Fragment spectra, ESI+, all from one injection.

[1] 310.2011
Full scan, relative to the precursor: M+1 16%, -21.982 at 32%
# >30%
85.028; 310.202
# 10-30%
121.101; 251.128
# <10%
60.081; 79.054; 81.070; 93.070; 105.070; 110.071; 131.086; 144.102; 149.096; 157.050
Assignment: acylcarnitine; CAR 10:3; C17H27NO4; [M+H]+. Retention 538 s. Collision energy 32.

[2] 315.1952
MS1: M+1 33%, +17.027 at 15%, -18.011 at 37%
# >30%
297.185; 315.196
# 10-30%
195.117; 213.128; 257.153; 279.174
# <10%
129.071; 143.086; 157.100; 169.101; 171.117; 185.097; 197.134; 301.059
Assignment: The ion is C20H27O3+. (p = 1.00). Retention 539 s. Collision energy 32.

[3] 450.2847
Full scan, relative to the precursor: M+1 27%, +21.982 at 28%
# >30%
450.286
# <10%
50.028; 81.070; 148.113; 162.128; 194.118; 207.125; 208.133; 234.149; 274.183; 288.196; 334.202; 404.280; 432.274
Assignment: The ion is C25H40NO6+. (p = 0.96). Retention 540 s. Collision energy 32.

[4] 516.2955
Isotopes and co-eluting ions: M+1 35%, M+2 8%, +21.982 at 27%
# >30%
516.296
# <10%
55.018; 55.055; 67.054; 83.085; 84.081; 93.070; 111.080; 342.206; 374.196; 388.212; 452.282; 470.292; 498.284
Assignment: The ion is C29H42NO7+. (p = 0.97). Retention 540 s. Collision energy 32.

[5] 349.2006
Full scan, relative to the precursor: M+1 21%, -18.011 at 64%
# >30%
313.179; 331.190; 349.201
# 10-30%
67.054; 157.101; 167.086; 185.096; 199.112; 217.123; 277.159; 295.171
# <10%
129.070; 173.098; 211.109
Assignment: The ion is C20H29O5+. (p = 1.00). Retention 539 s. Collision energy 32.

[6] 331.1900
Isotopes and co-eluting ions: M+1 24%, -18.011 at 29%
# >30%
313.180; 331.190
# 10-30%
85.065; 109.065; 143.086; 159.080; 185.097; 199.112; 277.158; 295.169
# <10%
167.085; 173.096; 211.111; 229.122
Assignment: The ion is C20H27O4+. (p = 1.00). Retention 542 s. Collision energy 32.

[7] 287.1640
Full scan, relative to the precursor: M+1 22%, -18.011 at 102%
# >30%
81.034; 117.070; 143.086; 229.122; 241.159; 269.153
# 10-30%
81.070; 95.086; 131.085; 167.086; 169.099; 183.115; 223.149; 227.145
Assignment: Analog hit: prostaglandin J2 | CCCCCC(O)C=CC1=C(C=CCCCCC(=O)O)CCC1=O | [M+H-H2O]+ | delta -30.0470 | -C2H6. That gives C18H23O3+. The link is tentative. Retention 541 s. Collision energy 32.

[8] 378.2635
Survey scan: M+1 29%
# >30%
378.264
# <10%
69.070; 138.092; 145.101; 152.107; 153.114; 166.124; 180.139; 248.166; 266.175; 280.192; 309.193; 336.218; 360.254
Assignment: The ion is C22H36NO4+. (p = 0.99). Retention 543 s. Collision energy 32.

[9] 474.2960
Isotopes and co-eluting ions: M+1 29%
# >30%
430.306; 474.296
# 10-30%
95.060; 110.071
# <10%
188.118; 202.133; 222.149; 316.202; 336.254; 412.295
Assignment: The ion is C26H40N3O5+. (p = 0.91). Retention 539 s. Collision energy 32.

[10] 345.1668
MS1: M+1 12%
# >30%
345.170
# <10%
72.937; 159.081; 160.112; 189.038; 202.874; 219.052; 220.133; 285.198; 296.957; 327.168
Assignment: No confident match or formula. Retention 543 s. Collision energy 32.

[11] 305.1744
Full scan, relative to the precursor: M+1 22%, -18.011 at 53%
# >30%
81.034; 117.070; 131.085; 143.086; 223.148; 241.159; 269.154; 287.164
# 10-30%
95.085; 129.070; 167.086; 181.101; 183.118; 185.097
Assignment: The ion is C18H25O4+. (p = 1.00). Retention 539 s. Collision energy 32.

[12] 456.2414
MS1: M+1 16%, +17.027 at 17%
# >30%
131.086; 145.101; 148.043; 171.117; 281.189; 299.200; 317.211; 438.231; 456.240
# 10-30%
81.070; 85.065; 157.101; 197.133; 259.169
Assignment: The ion is C23H38NO6S+. (p = 0.99). Retention 541 s. Collision energy 32.

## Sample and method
Sample origin: Homo sapiens
Mass spectrometer: Thermo Q Exactive HF-X Orbitrap
Clinical group: low semen quality
Birth outcome: Not-live birth
Material: seminal plasma
Run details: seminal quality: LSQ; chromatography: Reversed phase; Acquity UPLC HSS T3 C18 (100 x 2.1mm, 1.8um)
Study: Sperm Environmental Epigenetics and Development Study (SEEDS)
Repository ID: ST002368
